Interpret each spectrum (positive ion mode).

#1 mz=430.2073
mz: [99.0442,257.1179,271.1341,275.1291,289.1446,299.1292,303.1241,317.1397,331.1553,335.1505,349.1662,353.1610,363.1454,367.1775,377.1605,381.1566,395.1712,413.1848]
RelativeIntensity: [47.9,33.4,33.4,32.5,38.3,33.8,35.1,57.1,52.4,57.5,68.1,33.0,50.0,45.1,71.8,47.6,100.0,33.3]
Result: C20H32NO9+; most likely C20H28O9 as [M+NH4]+. No structure assigned. Observed at 6.2 min.
Peak formulas, by exact mass: 395.1712 C20H27O8+; 377.1605 C20H25O7+; 363.1454 C19H23O7+; 353.1610 C18H25O7+; 331.1553 C19H23O5+; 317.1397 C18H21O5+; 289.1446 C17H21O4+; 99.0442 C5H7O2+

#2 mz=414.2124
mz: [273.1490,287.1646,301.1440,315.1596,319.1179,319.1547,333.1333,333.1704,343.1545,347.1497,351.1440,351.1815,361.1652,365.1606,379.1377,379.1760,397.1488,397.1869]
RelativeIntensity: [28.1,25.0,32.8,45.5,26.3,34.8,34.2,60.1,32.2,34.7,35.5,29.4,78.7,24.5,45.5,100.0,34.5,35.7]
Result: C20H32NO8+; most likely C20H28O8 as [M+NH4]+. No structure assigned. Observed at 6.2 min.
Peak formulas, by exact mass: 397.1869 C20H29O8+; 379.1760 C20H27O7+; 365.1606 C19H25O7+; 361.1652 C20H25O6+; 351.1815 C19H27O6+; 351.1440 C18H23O7+; 347.1497 C19H23O6+; 343.1545 C20H23O5+; 333.1704 C19H25O5+; 333.1333 C18H21O6+; 319.1547 C18H23O5+; 319.1179 C17H19O6+; 315.1596 C19H23O4+; 301.1440 C18H21O4+; 287.1646 C18H23O3+; 273.1490 C17H21O3+

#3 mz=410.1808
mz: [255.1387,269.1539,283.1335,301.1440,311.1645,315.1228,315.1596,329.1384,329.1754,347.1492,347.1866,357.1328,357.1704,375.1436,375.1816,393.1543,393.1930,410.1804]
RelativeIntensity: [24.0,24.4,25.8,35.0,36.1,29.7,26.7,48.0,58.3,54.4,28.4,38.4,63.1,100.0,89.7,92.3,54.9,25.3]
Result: C20H28NO8+; most likely C20H24O8 as [M+NH4]+. No structure assigned. Observed at 6.3 min.
Peak formulas, by exact mass: 410.1804 precursor; 393.1543 C20H25O8+; 375.1436 C20H23O7+; 357.1328 C20H21O6+; 347.1492 C19H23O6+; 329.1384 C19H21O5+; 315.1596 C19H23O4+; 315.1228 C18H19O5+; 301.1440 C18H21O4+; 283.1335 C18H19O3+; 269.1539 C18H21O2+; 255.1387 C17H19O2+

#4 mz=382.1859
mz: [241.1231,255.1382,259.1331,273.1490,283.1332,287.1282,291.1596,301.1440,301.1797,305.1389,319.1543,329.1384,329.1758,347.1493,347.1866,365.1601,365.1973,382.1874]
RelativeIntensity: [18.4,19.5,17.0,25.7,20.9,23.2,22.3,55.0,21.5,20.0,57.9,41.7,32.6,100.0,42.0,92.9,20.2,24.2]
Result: Composition C19H28NO7+; not identified further. Observed at 6.2 min.
Peak formulas, by exact mass: 382.1874 precursor; 365.1601 C19H25O7+; 347.1493 C19H23O6+; 329.1384 C19H21O5+; 319.1543 C18H23O5+; 305.1389 C17H21O5+; 301.1440 C18H21O4+; 291.1596 C17H23O4+; 287.1282 C17H19O4+; 283.1332 C18H19O3+; 273.1490 C17H21O3+; 259.1331 C16H19O3+; 255.1382 C17H19O2+; 241.1231 C16H17O2+

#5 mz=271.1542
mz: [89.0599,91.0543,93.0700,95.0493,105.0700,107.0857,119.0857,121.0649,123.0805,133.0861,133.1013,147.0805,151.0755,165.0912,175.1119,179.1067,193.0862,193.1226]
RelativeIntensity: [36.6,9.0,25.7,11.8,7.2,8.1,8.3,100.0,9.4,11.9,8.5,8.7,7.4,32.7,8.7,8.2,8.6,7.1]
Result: Composition C14H23O5+; not identified further. Likely class: Phenol ethers. Observed at 6.3 min.
Peak formulas, by exact mass: 193.1226 C12H17O2+; 193.0862 C11H13O3+; 179.1067 C11H15O2+; 175.1119 C12H15O+; 165.0912 C10H13O2+; 151.0755 C9H11O2+; 147.0805 C10H11O+; 133.1013 C10H13+; 133.0861 C6H13O3+; 123.0805 C8H11O+; 121.0649 C8H9O+; 119.0857 C9H11+; 107.0857 C8H11+; 105.0700 C8H9+; 95.0493 C6H7O+; 93.0700 C7H9+; 91.0543 C7H7+; 89.0599 C4H9O2+

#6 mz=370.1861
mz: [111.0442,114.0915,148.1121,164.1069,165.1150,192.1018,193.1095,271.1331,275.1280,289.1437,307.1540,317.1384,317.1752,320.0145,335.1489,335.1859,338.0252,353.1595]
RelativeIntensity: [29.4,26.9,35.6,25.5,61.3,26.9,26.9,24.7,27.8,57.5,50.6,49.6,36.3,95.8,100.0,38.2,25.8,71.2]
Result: Composition C18H28NO7+; not identified further. Observed at 6.2 min.
Peak formulas, by exact mass: 353.1595 C18H25O7+; 335.1489 C18H23O6+; 317.1384 C18H21O5+; 307.1540 C17H23O5+; 289.1437 C17H21O4+; 275.1280 C16H19O4+; 271.1331 C17H19O3+; 193.1095 C11H15NO2+•; 192.1018 C11H14NO2+; 165.1150 C10H15NO+•; 164.1069 C10H14NO+; 111.0442 C6H7O2+

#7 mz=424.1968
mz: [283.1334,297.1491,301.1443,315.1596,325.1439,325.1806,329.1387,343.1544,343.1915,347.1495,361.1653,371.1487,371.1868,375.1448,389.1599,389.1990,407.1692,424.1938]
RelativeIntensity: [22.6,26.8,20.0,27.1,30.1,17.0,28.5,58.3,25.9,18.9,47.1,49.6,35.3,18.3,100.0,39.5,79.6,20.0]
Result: C21H30NO8+; most likely C21H26O8 as [M+NH4]+. No structure assigned. Observed at 6.2 min.
Peak formulas, by exact mass: 424.1938 precursor; 407.1692 C21H27O8+; 389.1599 C21H25O7+; 375.1448 C20H23O7+; 371.1487 C21H23O6+; 361.1653 C20H25O6+; 347.1495 C19H23O6+; 343.1544 C20H23O5+; 329.1387 C19H21O5+; 325.1439 C20H21O4+; 315.1596 C19H23O4+; 301.1443 C18H21O4+; 297.1491 C19H21O3+; 283.1334 C18H19O3+

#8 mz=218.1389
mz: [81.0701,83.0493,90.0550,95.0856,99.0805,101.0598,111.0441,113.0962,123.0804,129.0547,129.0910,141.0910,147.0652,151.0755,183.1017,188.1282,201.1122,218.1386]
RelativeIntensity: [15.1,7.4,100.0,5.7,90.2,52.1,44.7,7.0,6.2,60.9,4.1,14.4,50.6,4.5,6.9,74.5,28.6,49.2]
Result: Composition C10H20NO4+; not identified further. Observed at 6.2 min.
Peak formulas, by exact mass: 218.1386 precursor; 201.1122 C10H17O4+; 188.1282 C9H18NO3+; 183.1017 C10H15O3+; 151.0755 C9H11O2+; 147.0652 C6H11O4+; 141.0910 C8H13O2+; 129.0910 C7H13O2+; 129.0547 C6H9O3+; 123.0804 C8H11O+; 113.0962 C7H13O+; 111.0441 C6H7O2+; 101.0598 C5H9O2+; 99.0805 C6H11O+; 95.0856 C7H11+; 90.0550 C3H8NO2+; 83.0493 C5H7O+; 81.0701 C6H9+

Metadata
Source given for the study: environmental samples
Instrument: Q Exactive
Study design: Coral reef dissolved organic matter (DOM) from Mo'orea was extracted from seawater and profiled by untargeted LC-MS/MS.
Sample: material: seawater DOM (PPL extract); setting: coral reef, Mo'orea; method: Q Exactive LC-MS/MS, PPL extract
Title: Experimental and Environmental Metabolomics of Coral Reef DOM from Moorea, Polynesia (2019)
